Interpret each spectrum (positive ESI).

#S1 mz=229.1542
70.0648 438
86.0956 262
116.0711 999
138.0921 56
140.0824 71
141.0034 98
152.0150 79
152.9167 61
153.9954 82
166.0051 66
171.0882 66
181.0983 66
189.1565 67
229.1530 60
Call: Likely formula C11H20N2O3 ([M+H]+, ion C11H21N2O3+). Likely class: Carboxylic acids and derivatives. Estimated probability 0.95. Retention 117 s.
Chance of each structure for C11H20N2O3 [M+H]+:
- H-Ile-Pro-OH, CCC(C)C(N)C(=O)N1CCCC1C(=O)O: 0.13
- Leucylproline, CC(C)CC(N)C(=O)N1CCCC1C(=O)O: 0.10
- not listed: 0.77
Annotated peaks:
- 229.1530 = precursor
- 138.0921 = C8H12NO+ loss of C3H9NO2
- 116.0711 = C5H10NO2+
- 86.0956 = C5H12N+
- 70.0648 = C4H8N+

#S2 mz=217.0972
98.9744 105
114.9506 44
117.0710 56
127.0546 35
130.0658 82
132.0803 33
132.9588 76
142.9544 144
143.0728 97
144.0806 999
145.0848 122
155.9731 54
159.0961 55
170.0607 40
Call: Likely formula C12H12N2O2 ([M+H]+, ion C12H13N2O2+). Likely class: Indoles and derivatives. Estimated probability 0.91. Retention 134 s.
Chance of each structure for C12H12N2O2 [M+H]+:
- N-[2-(1H-indol-3-yl)ethyl]-2-oxoacetamide, O=CC(=O)NCCc1c[nH]c2ccccc12: 0.27
- O=CN(C=O)CCc1c[nH]c2ccccc12 (in silico): 0.07
- not listed: 0.66
Annotated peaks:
- 170.0607 = C11H8NO+ loss of CH5NO
- 144.0806 = C10H10N+ loss of C2H3NO2
- 130.0658 = C9H8N+ loss of C3H5NO2

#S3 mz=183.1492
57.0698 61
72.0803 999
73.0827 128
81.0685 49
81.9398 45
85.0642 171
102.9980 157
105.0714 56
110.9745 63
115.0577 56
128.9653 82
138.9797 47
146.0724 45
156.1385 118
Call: The ion is C10H19N2O+. Estimated probability 0.99. Retention 214 s.
Chance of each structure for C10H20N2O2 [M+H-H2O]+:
- Valrocemide, CCCC(CCC)C(=O)NCC(N)=O: 0.30
- not listed: 0.70
Annotated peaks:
- 156.1385 = C9H18NO+ loss of HCN
- 85.0642 = C5H9O+ loss of C5H10N2
- 72.0803 = C4H10N+
- 57.0698 = C4H9+

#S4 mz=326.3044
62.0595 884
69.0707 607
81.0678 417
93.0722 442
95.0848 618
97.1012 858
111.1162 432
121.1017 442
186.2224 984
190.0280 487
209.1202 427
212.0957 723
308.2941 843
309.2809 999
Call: NAE 18:1, C20H39NO2, [M+H]+; N-acylethanolamine by its class-specific fragments. Retention 482 s.
Annotated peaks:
- 308.2941 = C20H38NO+ loss of H2O
- 186.2224 = C12H28N+
- 121.1017 = C9H13+
- 111.1162 = C8H15+
- 97.1012 = C7H13+
- 95.0848 = C7H11+
- 69.0707 = C5H9+
- 62.0595 = C2H8NO+

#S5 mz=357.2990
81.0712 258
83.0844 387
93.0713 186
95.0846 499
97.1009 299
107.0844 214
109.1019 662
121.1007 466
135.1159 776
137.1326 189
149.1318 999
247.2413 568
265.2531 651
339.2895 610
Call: Lipid MG 18:1 (C21H40O4, [M+H]+); chains and positions are not fixed. Estimated probability 0.90. Retention 510 s.
Annotated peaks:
- 339.2895 = C21H39O3+ loss of H2O
- 265.2531 = C18H33O+ loss of C3H8O3
- 247.2413 = C18H31+
- 149.1318 = C11H17+
- 137.1326 = C10H17+
- 135.1159 = C10H15+
- 121.1007 = C9H13+
- 109.1019 = C8H13+
- 97.1009 = C7H13+
- 95.0846 = C7H11+

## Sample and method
Species: Pseudomonas aeruginosa
Instrument: impact
This injection: strain: PAO1; time: 72 h; setting: static 24-well plate, 37 C; porcine gastric mucin % w/v: 0.5; medium: Winstanley artificial sputum medium
Study: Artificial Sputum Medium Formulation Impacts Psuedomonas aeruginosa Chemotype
Keywords: artificial sputum medium, ASM, Biofilm
Repository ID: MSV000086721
